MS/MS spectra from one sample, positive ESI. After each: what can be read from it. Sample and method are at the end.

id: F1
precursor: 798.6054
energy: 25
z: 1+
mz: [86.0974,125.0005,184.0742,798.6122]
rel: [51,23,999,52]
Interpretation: Ion formula C45H85NO8P+; adduct and structure open. Likely class: Glycerophospholipids. (p = 1.00). RT = 10.1 min.
Assigned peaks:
  86.0974 = C5H12N+
  184.0742 = C5H15NO4P+
  798.6122 = precursor

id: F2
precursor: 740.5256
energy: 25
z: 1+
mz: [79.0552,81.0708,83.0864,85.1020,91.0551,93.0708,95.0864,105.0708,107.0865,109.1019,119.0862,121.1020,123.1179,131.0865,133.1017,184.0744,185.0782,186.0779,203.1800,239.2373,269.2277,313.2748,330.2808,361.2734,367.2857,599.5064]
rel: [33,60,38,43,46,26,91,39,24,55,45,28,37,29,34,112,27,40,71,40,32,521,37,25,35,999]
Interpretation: Ion formula C41H75NO8P+; adduct and structure open. Likely class: Glycerophospholipids. (p = 1.00). RT = 10.1 min.
Assigned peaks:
  81.0708 = C6H9+
  85.1020 = C6H13+
  91.0551 = C7H7+
  95.0864 = C7H11+
  109.1019 = C8H13+
  119.0862 = C9H11+
  184.0744 = C5H15NO4P+
  186.0779 = C8H12NO4+
  599.5064 = C39H67O4+

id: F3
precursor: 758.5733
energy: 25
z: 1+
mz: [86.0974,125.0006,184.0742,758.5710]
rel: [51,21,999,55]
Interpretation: [M+H]+ of PC 34:2, C42H80NO8P. (p = 0.99). RT = 10.1 min.
Assigned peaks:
  86.0974 = C5H12N+
  184.0742 = C5H15NO4P+
  758.5710 = precursor

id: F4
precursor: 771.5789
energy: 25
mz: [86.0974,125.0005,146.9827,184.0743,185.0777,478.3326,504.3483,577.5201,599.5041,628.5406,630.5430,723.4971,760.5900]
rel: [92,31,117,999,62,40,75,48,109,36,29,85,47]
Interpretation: No annotation. RT = 10.1 min

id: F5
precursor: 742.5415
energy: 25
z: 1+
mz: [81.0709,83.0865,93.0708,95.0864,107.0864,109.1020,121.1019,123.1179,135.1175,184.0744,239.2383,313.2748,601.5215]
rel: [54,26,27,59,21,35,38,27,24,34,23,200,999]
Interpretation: PE 36:3, C41H76NO8P, [M+H]+; phosphatidylethanolamine by its class-specific fragments. RT = 10.1 min.
Assigned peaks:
  81.0709 = C6H9+
  95.0864 = C7H11+
  601.5215 = C39H69O4+

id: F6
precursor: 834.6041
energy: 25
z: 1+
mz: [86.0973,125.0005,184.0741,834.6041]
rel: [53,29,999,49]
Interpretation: Likely formula C48H84NO8P ([M+H]+, ion C48H85NO8P+). Likely class: Glycerophospholipids. (p = 1.00). RT = 10.1 min.
Assigned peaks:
  86.0973 = C5H12N+
  184.0741 = C5H15NO4P+
  834.6041 = precursor

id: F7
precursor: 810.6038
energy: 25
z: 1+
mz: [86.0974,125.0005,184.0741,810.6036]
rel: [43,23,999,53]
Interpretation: Likely formula C46H84NO8P ([M+H]+, ion C46H85NO8P+). Likely class: Glycerophospholipids. (p = 1.00). RT = 10.0 min.
Assigned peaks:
  86.0974 = C5H12N+
  184.0741 = C5H15NO4P+
  810.6036 = precursor

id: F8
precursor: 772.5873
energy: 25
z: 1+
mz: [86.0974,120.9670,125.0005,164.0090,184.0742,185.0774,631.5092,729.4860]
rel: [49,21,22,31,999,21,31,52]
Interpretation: Ion formula C43H83NO8P+; adduct and structure open. (p = 1.00). RT = 10.0 min.
Assigned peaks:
  86.0974 = C5H12N+
  184.0742 = C5H15NO4P+

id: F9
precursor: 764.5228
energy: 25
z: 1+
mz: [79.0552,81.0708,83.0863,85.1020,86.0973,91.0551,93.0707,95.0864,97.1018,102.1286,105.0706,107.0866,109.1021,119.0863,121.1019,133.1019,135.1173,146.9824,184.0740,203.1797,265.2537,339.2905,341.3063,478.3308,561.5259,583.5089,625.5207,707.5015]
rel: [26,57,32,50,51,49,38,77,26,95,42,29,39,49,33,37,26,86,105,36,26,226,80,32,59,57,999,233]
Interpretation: [M+Na]+ of PE 36:3, C41H76NO8P. Another ion of the same compound would help confirm this. (p = 0.92). RT = 10.0 min.
Assigned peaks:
  81.0708 = C6H9+
  85.1020 = C6H13+
  86.0973 = C5H12N+
  91.0551 = C7H7+
  95.0864 = C7H11+
  102.1286 = C6H16N+
  105.0706 = C8H9+
  119.0863 = C9H11+
  146.9824 = C2H5NaO4P+
  339.2905 = C19H40NaO3+
  561.5259 = C35H70NaO3+
  583.5089 = C37H68NaO3+

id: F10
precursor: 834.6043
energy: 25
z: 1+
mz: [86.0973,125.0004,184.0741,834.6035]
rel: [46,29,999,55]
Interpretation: Likely formula C48H84NO8P ([M+H]+, ion C48H85NO8P+). Likely class: Glycerophospholipids. (p = 1.00). RT = 10.0 min.
Assigned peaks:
  86.0973 = C5H12N+
  184.0741 = C5H15NO4P+
  834.6035 = precursor

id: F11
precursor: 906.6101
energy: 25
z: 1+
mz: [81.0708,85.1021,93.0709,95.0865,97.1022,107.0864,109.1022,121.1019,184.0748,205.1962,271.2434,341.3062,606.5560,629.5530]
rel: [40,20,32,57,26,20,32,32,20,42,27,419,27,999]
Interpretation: Level 3: PI 38:3 | C47H85O13P | [M+NH4]+. Only the total of carbons and double bonds is known. RT = 10.0 min.
Assigned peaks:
  81.0708 = C6H9+
  95.0865 = C7H11+
  205.1962 = C15H25+
  629.5530 = C41H73O4+

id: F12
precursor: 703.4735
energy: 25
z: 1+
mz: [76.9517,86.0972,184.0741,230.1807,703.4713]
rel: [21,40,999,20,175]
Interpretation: No annotation. RT = 10.0 min

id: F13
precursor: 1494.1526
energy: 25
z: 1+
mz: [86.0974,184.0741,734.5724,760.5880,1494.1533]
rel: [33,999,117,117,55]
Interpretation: Unassigned. RT = 10.1 min

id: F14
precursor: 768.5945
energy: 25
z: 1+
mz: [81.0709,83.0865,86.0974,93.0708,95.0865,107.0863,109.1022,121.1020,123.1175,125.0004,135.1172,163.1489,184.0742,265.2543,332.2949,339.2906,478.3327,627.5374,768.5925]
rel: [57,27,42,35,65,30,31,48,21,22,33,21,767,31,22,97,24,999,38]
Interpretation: Likely formula C44H82NO7P ([M+H]+, ion C44H83NO7P+). Likely class: Glycerophospholipids. (p = 0.91). RT = 10.1 min.
Assigned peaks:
  81.0709 = C6H9+
  86.0974 = C5H12N+
  95.0865 = C7H11+
  184.0742 = C5H15NO4P+
  627.5374 = C41H71O4+
  768.5925 = precursor

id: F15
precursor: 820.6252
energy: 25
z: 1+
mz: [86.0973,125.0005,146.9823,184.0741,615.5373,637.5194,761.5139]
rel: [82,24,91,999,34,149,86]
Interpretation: Likely formula C48H86NO7P ([M+H]+, ion C48H87NO7P+). Likely class: Glycerophospholipids. (p = 0.93). RT = 10.0 min.
Assigned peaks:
  86.0973 = C5H12N+
  184.0741 = C5H15NO4P+
  637.5194 = C35H74O7P+

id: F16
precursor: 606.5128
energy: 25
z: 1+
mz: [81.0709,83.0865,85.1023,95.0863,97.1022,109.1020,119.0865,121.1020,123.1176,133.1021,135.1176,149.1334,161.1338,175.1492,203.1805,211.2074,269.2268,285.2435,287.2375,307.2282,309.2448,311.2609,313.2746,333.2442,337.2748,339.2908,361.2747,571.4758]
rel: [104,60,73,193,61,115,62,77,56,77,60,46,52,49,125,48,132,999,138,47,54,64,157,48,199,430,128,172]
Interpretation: [M+NH4]+ of DG 34:4, C37H64O5 (rule-based lipid annotation). RT = 10.0 min.
Assigned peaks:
  81.0709 = C6H9+
  83.0865 = C6H11+
  85.1023 = C6H13+
  95.0863 = C7H11+
  97.1022 = C7H13+
  109.1020 = C8H13+
  119.0865 = C9H11+
  123.1176 = C9H15+
  133.1021 = C10H13+
  135.1176 = C10H15+
  149.1334 = C11H17+
  161.1338 = C12H17+
  175.1492 = C13H19+
  203.1805 = C15H23+
  211.2074 = C14H27O+
  307.2282 = C19H31O3+
  309.2448 = C19H33O3+
  311.2609 = C19H35O3+
  333.2442 = C21H33O3+
  339.2908 = C21H39O3+
  571.4758 = C37H63O4+ loss of H2O + NH3

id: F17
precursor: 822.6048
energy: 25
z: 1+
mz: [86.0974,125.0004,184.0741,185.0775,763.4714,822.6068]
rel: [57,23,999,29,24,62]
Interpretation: Ion formula C47H85NO8P+; adduct and structure open. (p = 0.99). RT = 10.0 min.
Assigned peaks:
  86.0974 = C5H12N+
  184.0741 = C5H15NO4P+
  822.6068 = precursor

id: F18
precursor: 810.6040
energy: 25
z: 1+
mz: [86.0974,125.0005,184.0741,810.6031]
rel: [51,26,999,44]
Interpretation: Likely formula C46H84NO8P ([M+H]+, ion C46H85NO8P+). (p = 1.00). RT = 10.2 min.
Assigned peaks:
  86.0974 = C5H12N+
  184.0741 = C5H15NO4P+
  810.6031 = precursor

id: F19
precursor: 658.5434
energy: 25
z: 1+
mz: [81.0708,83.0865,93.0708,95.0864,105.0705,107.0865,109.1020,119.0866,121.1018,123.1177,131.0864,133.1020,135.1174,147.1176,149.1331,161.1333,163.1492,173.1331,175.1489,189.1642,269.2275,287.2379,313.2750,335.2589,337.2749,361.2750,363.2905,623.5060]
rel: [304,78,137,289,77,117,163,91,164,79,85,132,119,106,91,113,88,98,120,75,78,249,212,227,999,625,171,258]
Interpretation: DG 18:2_20:4, C41H68O5, [M+NH4]+; diacylglycerol by its class-specific fragments. RT = 10.1 min.
Assigned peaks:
  81.0708 = C6H9+
  83.0865 = C6H11+
  93.0708 = C7H9+
  95.0864 = C7H11+
  105.0705 = C8H9+
  107.0865 = C8H11+
  109.1020 = C8H13+
  119.0866 = C9H11+
  123.1177 = C9H15+
  131.0864 = C10H11+
  133.1020 = C10H13+
  135.1174 = C10H15+
  147.1176 = C11H15+
  149.1331 = C11H17+
  161.1333 = C12H17+
  163.1492 = C12H19+
  173.1331 = C13H17+
  175.1489 = C13H19+
  269.2275 = C20H29+
  623.5060 = C41H67O4+ loss of H2O + NH3

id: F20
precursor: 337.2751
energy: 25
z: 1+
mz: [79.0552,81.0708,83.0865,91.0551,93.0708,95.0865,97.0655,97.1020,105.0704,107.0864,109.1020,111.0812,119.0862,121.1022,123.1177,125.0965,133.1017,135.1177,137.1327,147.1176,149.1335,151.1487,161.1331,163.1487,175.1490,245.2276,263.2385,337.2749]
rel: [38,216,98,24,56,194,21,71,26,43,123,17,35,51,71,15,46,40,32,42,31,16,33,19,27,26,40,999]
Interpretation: Ion formula C21H37O3+; adduct and structure open. Possibly formed in the source. (p = 1.00). RT = 10.0 min.
Assigned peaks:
  79.0552 = C6H7+
  81.0708 = C6H9+
  83.0865 = C6H11+
  91.0551 = C7H7+
  93.0708 = C7H9+
  95.0865 = C7H11+
  97.0655 = C6H9O+
  97.1020 = C7H13+
  105.0704 = C8H9+
  107.0864 = C8H11+
  109.1020 = C8H13+
  111.0812 = C7H11O+
  119.0862 = C9H11+
  123.1177 = C9H15+
  125.0965 = C8H13O+
  133.1017 = C10H13+
  135.1177 = C10H15+
  137.1327 = C10H17+
  147.1176 = C11H15+
  149.1335 = C11H17+
  151.1487 = C11H19+
  161.1331 = C12H17+
  163.1487 = C12H19+
  175.1490 = C13H19+
  245.2276 = C18H29+ loss of C3H8O3
  263.2385 = C18H31O+ loss of C3H6O2
  337.2749 = precursor

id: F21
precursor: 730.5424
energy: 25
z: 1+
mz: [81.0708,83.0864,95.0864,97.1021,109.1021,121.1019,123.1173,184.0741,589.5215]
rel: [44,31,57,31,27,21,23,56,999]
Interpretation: Ion formula C40H77NO8P+; adduct and structure open. Likely class: Glycerophospholipids. (p = 1.00). RT = 10.0 min.
Assigned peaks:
  81.0708 = C6H9+
  95.0864 = C7H11+
  184.0741 = C5H15NO4P+
  589.5215 = C38H69O4+

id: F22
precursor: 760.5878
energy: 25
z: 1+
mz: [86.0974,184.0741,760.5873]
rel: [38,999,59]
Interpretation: Likely formula C42H82NO8P ([M+H]+, ion C42H83NO8P+). Likely class: Glycerophospholipids. (p = 0.94). RT = 10.0 min.
Assigned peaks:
  184.0741 = C5H15NO4P+
  760.5873 = precursor

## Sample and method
Acquired on: Thermo Q Exactive Plus Orbitrap
Run type: pooled QC
Method: positive mode, reversed phase C18
Run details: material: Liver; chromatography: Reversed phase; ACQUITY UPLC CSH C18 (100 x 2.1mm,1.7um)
Dataset: Lipidomics study on the effect of LBP protein on hepatic lipid composition in mice
